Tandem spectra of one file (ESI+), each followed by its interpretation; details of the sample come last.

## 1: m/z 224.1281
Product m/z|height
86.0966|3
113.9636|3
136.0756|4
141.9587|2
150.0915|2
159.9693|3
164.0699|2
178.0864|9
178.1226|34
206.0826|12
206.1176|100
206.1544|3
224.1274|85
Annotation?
Composition C12H18NO3+; not identified further. Estimated probability 1.00. Retention time: 3.3 min.

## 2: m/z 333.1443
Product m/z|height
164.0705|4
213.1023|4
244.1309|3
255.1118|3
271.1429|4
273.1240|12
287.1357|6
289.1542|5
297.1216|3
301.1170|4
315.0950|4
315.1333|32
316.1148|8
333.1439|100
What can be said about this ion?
Ion formula probably C17H21N2O5+. Estimated probability 0.84. Retention time: 3.4 min.

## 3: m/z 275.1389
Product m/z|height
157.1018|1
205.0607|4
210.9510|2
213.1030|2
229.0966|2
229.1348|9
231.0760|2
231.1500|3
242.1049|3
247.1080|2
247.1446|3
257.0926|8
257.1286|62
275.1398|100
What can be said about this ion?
Composition C15H19N2O3+; not identified further. Estimated probability 0.99. Retention time: 2.9 min.

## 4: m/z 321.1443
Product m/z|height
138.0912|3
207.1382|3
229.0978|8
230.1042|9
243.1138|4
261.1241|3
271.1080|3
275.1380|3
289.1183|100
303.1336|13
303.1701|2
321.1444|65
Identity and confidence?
Composition C16H21N2O5+; not identified further. Estimated probability 1.00. Retention time: 3.0 min.

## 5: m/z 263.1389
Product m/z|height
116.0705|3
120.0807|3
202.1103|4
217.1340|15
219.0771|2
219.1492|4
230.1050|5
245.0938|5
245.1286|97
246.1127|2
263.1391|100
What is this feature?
Composition C14H19N2O3+; not identified further. Estimated probability 1.00. Retention time: 3.1 min.

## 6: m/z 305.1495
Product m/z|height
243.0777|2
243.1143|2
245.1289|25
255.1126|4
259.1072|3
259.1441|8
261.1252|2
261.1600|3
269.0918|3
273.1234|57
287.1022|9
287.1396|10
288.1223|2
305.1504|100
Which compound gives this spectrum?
Composition C16H21N2O4+; not identified further. Estimated probability 0.99. Retention time: 3.3 min.

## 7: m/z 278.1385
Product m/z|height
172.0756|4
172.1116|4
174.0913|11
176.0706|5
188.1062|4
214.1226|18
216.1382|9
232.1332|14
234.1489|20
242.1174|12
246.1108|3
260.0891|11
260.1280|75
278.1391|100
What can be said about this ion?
Composition C15H20NO4+; not identified further. Estimated probability 0.99. Retention time: 3.2 min.

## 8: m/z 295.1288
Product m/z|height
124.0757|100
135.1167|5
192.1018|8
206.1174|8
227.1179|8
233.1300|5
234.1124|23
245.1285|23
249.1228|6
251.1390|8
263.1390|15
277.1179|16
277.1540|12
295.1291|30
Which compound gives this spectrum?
Composition C14H19N2O5+; not identified further. Estimated probability 0.99. Retention time: 3.4 min.

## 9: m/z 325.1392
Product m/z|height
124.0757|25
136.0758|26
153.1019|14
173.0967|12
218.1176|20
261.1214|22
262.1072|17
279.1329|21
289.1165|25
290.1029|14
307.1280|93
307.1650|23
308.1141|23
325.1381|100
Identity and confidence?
Composition C15H21N2O6+; not identified further. Estimated probability 0.92. Retention time: 3.0 min.

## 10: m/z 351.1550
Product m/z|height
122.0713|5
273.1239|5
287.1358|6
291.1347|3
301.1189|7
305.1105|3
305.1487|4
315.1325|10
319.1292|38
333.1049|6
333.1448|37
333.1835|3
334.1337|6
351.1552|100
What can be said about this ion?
Ion formula probably C17H23N2O6+. Estimated probability 0.85. Retention time: 2.9 min.

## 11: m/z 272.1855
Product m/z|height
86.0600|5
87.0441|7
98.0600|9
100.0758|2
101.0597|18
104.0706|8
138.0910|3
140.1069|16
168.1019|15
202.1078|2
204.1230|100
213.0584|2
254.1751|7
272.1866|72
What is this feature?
Ion formula probably C14H26NO4+. Estimated probability 0.80. Retention time: 3.4 min.

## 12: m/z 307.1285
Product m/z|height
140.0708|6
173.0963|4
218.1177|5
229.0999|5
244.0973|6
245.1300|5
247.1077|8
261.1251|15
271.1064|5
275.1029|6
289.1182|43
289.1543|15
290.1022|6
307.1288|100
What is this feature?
Composition C15H19N2O5+; not identified further. Estimated probability 1.00. Retention time: 3.3 min.

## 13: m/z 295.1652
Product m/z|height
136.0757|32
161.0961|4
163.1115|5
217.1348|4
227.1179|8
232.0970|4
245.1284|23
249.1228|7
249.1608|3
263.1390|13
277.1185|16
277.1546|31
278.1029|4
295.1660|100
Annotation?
Composition C15H23N2O4+; not identified further. Class: Carboxylic acids and derivatives. Estimated probability 1.00. Retention time: 3.3 min.

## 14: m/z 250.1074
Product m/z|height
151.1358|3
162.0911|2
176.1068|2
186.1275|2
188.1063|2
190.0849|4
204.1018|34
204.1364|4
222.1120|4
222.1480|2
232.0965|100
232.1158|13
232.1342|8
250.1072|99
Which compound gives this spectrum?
Ion formula probably C13H16NO4+. Estimated probability 0.64. Retention time: 3.1 min.

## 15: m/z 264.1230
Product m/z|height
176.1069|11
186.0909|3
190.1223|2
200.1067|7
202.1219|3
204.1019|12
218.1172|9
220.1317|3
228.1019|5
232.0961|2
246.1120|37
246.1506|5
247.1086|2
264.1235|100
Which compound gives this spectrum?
Composition C14H18NO4+; not identified further. Estimated probability 1.00. Retention time: 2.9 min.

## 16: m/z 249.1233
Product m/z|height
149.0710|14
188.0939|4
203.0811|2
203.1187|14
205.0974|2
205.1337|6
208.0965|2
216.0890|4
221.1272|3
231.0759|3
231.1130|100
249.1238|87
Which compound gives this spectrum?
Likely formula C13H16N2O3 ([M+H]+, ion C13H17N2O3+). Estimated probability 0.92. Retention time: 3.1 min.

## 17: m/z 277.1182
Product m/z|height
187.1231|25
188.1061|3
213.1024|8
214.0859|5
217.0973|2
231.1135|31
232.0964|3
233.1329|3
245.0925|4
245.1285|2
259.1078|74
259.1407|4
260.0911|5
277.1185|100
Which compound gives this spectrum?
Composition C14H17N2O4+; not identified further. Estimated probability 1.00. Retention time: 3.4 min.

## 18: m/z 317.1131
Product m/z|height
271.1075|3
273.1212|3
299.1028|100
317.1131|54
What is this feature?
Composition C16H17N2O5+; not identified further. Estimated probability 0.98. Retention time: 3.4 min.

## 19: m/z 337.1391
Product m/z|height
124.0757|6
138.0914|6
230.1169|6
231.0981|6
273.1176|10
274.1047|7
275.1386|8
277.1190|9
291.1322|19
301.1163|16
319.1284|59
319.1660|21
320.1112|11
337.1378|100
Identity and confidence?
Composition C16H21N2O6+; not identified further. Estimated probability 0.99. Retention time: 3.1 min.

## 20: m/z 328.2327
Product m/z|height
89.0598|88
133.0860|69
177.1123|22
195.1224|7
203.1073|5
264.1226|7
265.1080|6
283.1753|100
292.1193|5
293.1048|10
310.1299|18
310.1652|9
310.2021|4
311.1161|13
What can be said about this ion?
Likely formula C14H30O7 ([M+NH4]+, ion C14H34NO7+). Class: Organooxygen compounds. Estimated probability 0.96. Retention time: 2.9 min.

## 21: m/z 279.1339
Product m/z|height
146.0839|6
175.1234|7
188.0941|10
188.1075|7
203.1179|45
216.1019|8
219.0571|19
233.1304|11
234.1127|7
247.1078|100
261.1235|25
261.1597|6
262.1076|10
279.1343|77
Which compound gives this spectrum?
Composition C14H19N2O4+; not identified further. Estimated probability 0.95. Retention time: 3.3 min.

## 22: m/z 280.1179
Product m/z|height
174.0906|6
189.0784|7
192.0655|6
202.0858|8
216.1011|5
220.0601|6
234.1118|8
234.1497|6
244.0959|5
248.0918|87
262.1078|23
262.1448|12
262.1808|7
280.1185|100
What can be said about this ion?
Composition C14H18NO5+; not identified further. Estimated probability 1.00. Retention time: 3.1 min.

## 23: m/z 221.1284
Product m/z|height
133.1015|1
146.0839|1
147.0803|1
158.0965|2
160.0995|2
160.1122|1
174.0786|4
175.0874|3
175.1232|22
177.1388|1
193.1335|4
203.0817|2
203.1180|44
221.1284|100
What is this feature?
Likely formula C12H16N2O2 ([M+H]+, ion C12H17N2O2+). Estimated probability 0.74. Retention time: 3.2 min.

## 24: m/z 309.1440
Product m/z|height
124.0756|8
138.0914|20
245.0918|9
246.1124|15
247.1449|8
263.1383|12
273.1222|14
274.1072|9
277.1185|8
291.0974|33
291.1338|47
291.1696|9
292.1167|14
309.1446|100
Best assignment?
Composition C15H21N2O5+; not identified further. Estimated probability 0.99. Retention time: 3.3 min.

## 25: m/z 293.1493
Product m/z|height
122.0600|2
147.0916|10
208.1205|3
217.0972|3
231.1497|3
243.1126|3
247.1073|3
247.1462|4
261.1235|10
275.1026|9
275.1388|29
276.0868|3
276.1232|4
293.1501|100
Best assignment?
Composition C15H21N2O4+; not identified further. Estimated probability 1.00. Retention time: 3.2 min.

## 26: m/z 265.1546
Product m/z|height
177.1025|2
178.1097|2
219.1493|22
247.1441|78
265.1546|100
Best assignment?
Composition C14H21N2O3+; not identified further. Estimated probability 1.00. Retention time: 3.1 min.

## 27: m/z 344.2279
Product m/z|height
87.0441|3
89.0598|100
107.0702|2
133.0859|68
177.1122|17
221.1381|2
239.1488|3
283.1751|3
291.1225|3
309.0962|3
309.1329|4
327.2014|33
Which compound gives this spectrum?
C14H30O8, seen as [M+NH4]+; assigned to heptaethylene glycol, OCCOCCOCCOCCOCCOCCOCCO. Class: Organooxygen compounds. Estimated probability 0.95. Retention time: 3.3 min.
Possible structures for C14H30O8 [M+NH4]+ (probability): heptaethylene glycol, OCCOCCOCCOCCOCCOCCOCCO, p=95%; something else, p=5%

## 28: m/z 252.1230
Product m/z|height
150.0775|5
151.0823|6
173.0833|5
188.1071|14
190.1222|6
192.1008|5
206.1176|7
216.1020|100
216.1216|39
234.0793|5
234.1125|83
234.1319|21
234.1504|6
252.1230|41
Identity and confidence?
Likely formula C13H17NO4 ([M+H]+, ion C13H18NO4+). Estimated probability 0.95. Retention time: 3.0 min.

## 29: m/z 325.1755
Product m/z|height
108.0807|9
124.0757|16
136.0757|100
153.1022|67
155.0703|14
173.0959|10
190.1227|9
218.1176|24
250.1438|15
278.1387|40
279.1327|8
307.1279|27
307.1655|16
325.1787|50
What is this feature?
Ion formula probably C16H25N2O5+. Estimated probability 0.60. Retention time: 3.1 min.

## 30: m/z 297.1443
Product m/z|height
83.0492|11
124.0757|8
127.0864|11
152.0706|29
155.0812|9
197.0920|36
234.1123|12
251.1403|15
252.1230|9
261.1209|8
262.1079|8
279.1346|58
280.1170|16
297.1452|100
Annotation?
Ion formula probably C14H21N2O5+. Estimated probability 0.87. Retention time: 3.2 min.

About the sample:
Source given for the study: environmental samples
Acquired on: Q Exactive
Sample: setting: oxycline; method: C18 reverse phase, Q Exactive, positive ESI; extract: solid phase extraction (PPL), methanol; material: dissolved organic matter from seawater (PPL extract)
Data set: Lab ETNP 2017 and 2018
MassIVE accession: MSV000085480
